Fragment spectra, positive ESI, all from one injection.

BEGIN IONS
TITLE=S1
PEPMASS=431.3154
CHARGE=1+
289.216 100 C19H29O2+
271.205 99 C19H27O+
253.195 58 C19H25+
413.304 56 C27H41O3+
273.221 49 C19H29O+
161.132 42 C12H17+
147.117 33
159.117 29 C12H15+
145.101 25 C11H13+
173.132 23 C13H17+
255.210 22 C19H27+
105.070 20 C8H9+
431.315 19 C27H43O4+ precursor
107.085 17 C8H11+
95.085 15 C7H11+
85.065 15 C5H9O+
81.070 15 C6H9+
133.101 14
119.086 13 C9H11+
157.101 12 C12H13+
171.116 12 C13H15+
93.070 11 C7H9+
131.085 11 C10H11+
121.101 10
143.085 10 C11H11+
175.111 9 C12H15O+
185.132 9 C14H17+
213.164 9 C16H21+
395.295 8 C27H39O2+
79.054 8 C6H7+
211.148 8 C16H19+
135.117 8
367.300 7 C26H39O+
91.054 7 C7H7+
199.148 7 C15H19+
109.101 7 C8H13+
END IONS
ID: C27H43O4+; most likely C27H42O4 as [M+H]+. No structure assigned. Eluted at 3.7 min.

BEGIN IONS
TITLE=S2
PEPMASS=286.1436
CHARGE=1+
201.054 100 C12H9O3+ (*C(=O)C=CC=Cc1ccc2c(c1)OCO2)
286.143 64 C17H20NO3+ precursor
135.044 24 C8H7O2+
143.049 13 C10H7O+
115.054 11 C9H7+
171.044 11 C11H7O2+
112.076 6 C6H10NO+ (*C(=O)N1CCCCC1)
173.059 5 C11H9O2+ (*C=CC=Cc1ccc2c(c1)OCO2)
84.081 3 C5H10N+ tetrahydropyridinium (piperidine type)
159.044 3 C10H7O2+
86.096 3 C5H12N+ (*N1CCCCC1)
151.099 2
END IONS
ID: Level 2: Piperine | C17H19NO3 | [M+H]+ | O=C(C=CC=Cc1ccc2c(c1)OCO2)N1CCCCC1. Eluted at 3.8 min.

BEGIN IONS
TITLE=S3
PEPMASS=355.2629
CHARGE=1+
309.257 100 C23H33+
145.101 85 C11H13+
355.263 75 C24H35O2+ precursor
149.132 30 C11H17+
199.148 18 C15H19+
337.252 13 C24H33O+
107.085 12 C8H11+
213.164 12 C16H21+
147.117 11
81.070 11 C6H9+
95.085 11 C7H11+
159.117 9 C12H15+
109.101 9 C8H13+
121.101 9
133.101 7
227.179 7 C17H23+
93.070 7 C7H9+
161.132 7 C12H17+
105.070 7 C8H9+
119.085 7 C9H11+
201.163 7 C15H21+
215.179 7 C16H23+
245.153 6 C16H21O2+
135.117 6
131.085 5 C10H11+
163.148 5 C12H19+
157.101 5 C12H13+
185.132 5 C14H17+
259.169 4 C17H23O2+
173.133 4 C13H17+
83.086 4 C6H11+
171.117 4 C13H15+
187.148 4 C14H19+
227.144 4
319.241 3
79.054 3
END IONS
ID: Ion formula C24H35O2+; adduct and structure open. Eluted at 4.0 min.

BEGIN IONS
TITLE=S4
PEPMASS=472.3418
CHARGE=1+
412.321 100 C27H42NO2+
271.205 58 C19H27O+
472.343 52 C29H46NO4+ precursor
161.132 38 C12H17+
383.294 18 C26H39O2+
149.096 12 C10H13O+
131.085 9 C10H11+
84.081 8 C5H10N+
394.311 7 C27H40NO+
95.086 5 C7H11+
163.112 5 C11H15O+
454.333 5
107.085 5 C8H11+
253.196 4 C19H25+
140.107 4 C8H14NO+
70.066 4 C4H8N+
121.101 4
105.070 4
93.070 4
159.117 3
149.133 3
119.085 3
123.081 3
133.101 3
91.054 3
162.127 3
145.101 3
213.165 3
135.117 2
83.049 2
147.117 2
112.076 2
81.070 2
109.065 2
121.065 2
161.096 2
END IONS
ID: Ion formula C29H46NO4+; adduct and structure open. Likely class: Steroids and steroid derivatives. Eluted at 3.4 min.

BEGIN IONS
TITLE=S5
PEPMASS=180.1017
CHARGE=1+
180.102 100 C10H14NO2+ precursor
120.081 21 C8H10N+
138.091 18 C8H12NO+
121.088 17
162.091 6 C10H12NO+
116.002 5
110.096 4 C7H12N+
97.991 4
136.112 3 C9H14N+
134.096 3 C9H12N+
113.964 3
131.974 2
134.012 1
116.972 1
107.073 1
135.104 1
106.065 1 C7H8N+
72.937 1
108.081 1 C7H10N+
90.948 1
END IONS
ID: Ion formula C10H14NO2+; adduct and structure open. Likely class: Pyridines and derivatives. Eluted at 3.3 min.

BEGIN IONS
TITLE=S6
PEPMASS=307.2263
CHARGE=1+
307.226 100 C19H31O3+ precursor
81.070 57 C6H9+
95.085 51 C7H11+
215.179 46 C16H23+
93.070 42 C7H9+
79.054 33 C6H7+
121.101 33
109.101 31 C8H13+
107.085 29 C8H11+
135.117 28
149.132 22 C11H17+
131.085 20 C10H11+
129.054 19 C6H9O3+
133.101 17
159.117 17 C12H15+
91.054 16 C7H7+
145.101 16 C11H13+
105.070 15 C8H9+
233.190 14 C16H25O+
119.085 14 C9H11+
173.132 12 C13H17+
123.117 11
147.117 11
191.179 7 C14H23+
117.070 7 C9H9+
137.059 7 C8H9O2+
189.164 6 C14H21+
83.086 6 C6H11+
138.063 5
187.148 5 C14H19+
85.065 4 C5H9O+
95.049 4 C6H7O+
155.070 4 C8H11O3+
217.195 4 C16H25+
161.132 3 C12H17+
137.132 3 C10H17+
END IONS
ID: Ion formula C19H31O3+; adduct and structure open. Eluted at 3.9 min.

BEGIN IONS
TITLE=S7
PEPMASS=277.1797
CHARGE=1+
137.060 100 C8H9O2+
177.091 22 C11H13O2+
81.070 19 C6H9+
145.065 12 C10H9O+
111.044 11 C6H7O2+
109.065 9 C7H9O+
277.180 8 C17H25O3+ precursor
231.174 7 C16H23O+
203.179 5 C15H23+
95.085 5 C7H11+
161.096 5 C11H13O+
93.070 4 C7H9+
79.054 4 C6H7+
147.117 4
121.101 4
107.085 4 C8H11+
135.117 4
117.070 4
249.185 4
175.112 4
162.067 3
125.060 3
133.101 3
119.085 3
149.096 3
213.164 2
83.086 2
91.054 2
151.075 2
163.111 2
105.070 2
135.080 2
109.101 2
165.091 2
123.117 2
137.132 2
END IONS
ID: Ion formula C17H25O3+; adduct and structure open. Eluted at 3.5 min.

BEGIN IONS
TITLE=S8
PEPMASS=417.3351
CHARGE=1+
399.325 100 C27H43O2+
381.315 80 C27H41O+
145.101 42 C11H13+
105.070 35 C8H9+
159.117 30 C12H15+
109.101 29 C8H13+
81.070 28 C6H9+
95.085 26 C7H11+
107.085 26 C8H11+
161.132 23 C12H17+
147.117 21
173.132 21 C13H17+
255.210 21 C19H27+
119.086 19 C9H11+
133.101 19
93.070 18 C7H9+
213.164 18 C16H21+
253.196 17
227.178 16
157.101 15 C12H13+
121.101 14
199.148 13 C15H19+
171.117 12 C13H15+
135.116 11
273.221 11 C19H29O+
131.085 11 C10H11+
187.148 11 C14H19+
363.304 10 C27H39+
185.132 10 C14H17+
143.086 10 C11H11+
201.163 9 C15H21+
91.054 9 C7H7+
241.194 9 C18H25+
79.054 9 C6H7+
149.132 8 C11H17+
215.179 8 C16H23+
END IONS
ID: Ion formula C27H45O3+; adduct and structure open. Likely class: Steroids and steroid derivatives. Eluted at 3.5 min.

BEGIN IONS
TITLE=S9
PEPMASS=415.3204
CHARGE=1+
415.321 100 C27H43O3+ precursor
397.309 83 C27H41O2+
95.086 67 C7H11+
285.185 56 C19H25O2+
161.132 55 C12H17+
119.086 52 C9H11+
271.206 51 C19H27O+
109.101 49 C8H13+
81.070 43 C6H9+
107.085 34 C8H11+
163.112 30 C11H15O+
145.101 28 C11H13+
123.117 27
93.070 27 C7H9+
273.222 25 C19H29O+
379.298 25
175.111 23 C12H15O+
105.070 23 C8H9+
133.101 21
121.101 20
171.116 20 C13H15+
143.086 19 C11H11+
147.116 19
157.101 18 C12H13+
267.176 18
159.117 18 C12H15+
131.086 17 C10H11+
253.195 16 C19H25+
135.117 16
79.054 14 C6H7+
91.054 14 C7H7+
255.210 13 C19H27+
123.080 12 C8H11O+
173.132 12 C13H17+
111.117 12 C8H15+
173.096 11 C12H13O+
END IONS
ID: Ion formula C27H43O3+; adduct and structure open. Likely class: Steroids and steroid derivatives. Eluted at 3.7 min.

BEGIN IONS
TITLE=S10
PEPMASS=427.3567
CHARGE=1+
149.096 100 C10H13O+
189.127 49 C13H17O+
175.111 17 C12H15O+
427.357 12 C29H47O2+ precursor
155.010 10
203.143 10 C14H19O+
216.075 9
98.984 7
81.070 6 C6H9+
95.085 6 C7H11+
121.101 5
174.104 4
93.070 4
409.348 3
123.117 3
151.075 3
109.101 3
133.101 3
105.070 2
97.101 2
163.112 2
161.132 2
107.085 2
198.859 1
334.069 1
199.111 1
79.055 1
161.097 1
251.885 1
137.133 1
172.022 1
111.116 1
85.065 1
86.009 1
END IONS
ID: Ion formula C29H47O2+; adduct and structure open. Likely class: Prenol lipids. Eluted at 4.0 min.

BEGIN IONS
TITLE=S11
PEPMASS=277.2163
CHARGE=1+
277.216 100 C18H29O2+ precursor
93.070 50 C7H9+
81.070 35 C6H9+
107.085 33 C8H11+
79.054 31 C6H7+
135.117 28
95.085 21 C7H11+
121.101 21
163.112 18 C11H15O+
119.085 18 C9H11+
71.086 17 C5H11+
91.054 17 C7H7+
149.132 16 C11H17+
99.080 15 C6H11O+
105.070 14 C8H9+
147.117 12
95.049 11 C6H7O+
161.132 11 C12H17+
259.205 11 C18H27O+
133.101 10
109.101 10 C8H13+
151.112 9 C10H15O+
145.102 8 C11H13+
163.148 8 C12H19+
83.086 8 C6H11+
117.070 6 C9H9+
97.065 6 C6H9O+
241.195 5 C18H25+
123.117 5
171.117 5
165.127 5 C11H17O+
141.127 5 C9H17O+
83.049 5 C5H7O+
107.049 4 C7H7O+
131.085 4 C10H11+
159.117 4 C12H15+
END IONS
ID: Ion formula C18H29O2+; adduct and structure open. Eluted at 3.4 min.

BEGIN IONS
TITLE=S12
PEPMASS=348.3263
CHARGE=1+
348.326 100 C23H42NO+ precursor
119.085 90 C9H11+
91.054 58 C7H7+
256.263 15 C16H34NO+
228.232 11 C14H30NO+
117.069 3
173.117 2
113.060 2
81.070 2
302.179 1
107.085 1
97.101 1
269.200 1
103.054 1
93.070 1
END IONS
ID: Ion formula C23H42NO+; adduct and structure open. Likely class: Benzene and substituted derivatives. Eluted at 3.5 min.

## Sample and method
Listed for the study as a whole: Homo sapiens, Solanum lycopersicum
Mass spectrometer: Q Exactive
Preparation in this study: Extraction in 70/30 MeOH/water, Oasis HLB SPE, resuspended with amitriptyline internal standard. UHPLC Kinetex C18 or C18 polar column, water/acetonitrile with formic acid, Q Exactive positive mode, data-dependent MS2.
Sample: group: mixture percent fecal 1_fecal 2_tomato_serum: 25_0_75_0; method: C18-RTshift chromatography, positive mode, Q Exactive; extract: 70/30 methanol/water, SPE; material: mixture of extracts
Project: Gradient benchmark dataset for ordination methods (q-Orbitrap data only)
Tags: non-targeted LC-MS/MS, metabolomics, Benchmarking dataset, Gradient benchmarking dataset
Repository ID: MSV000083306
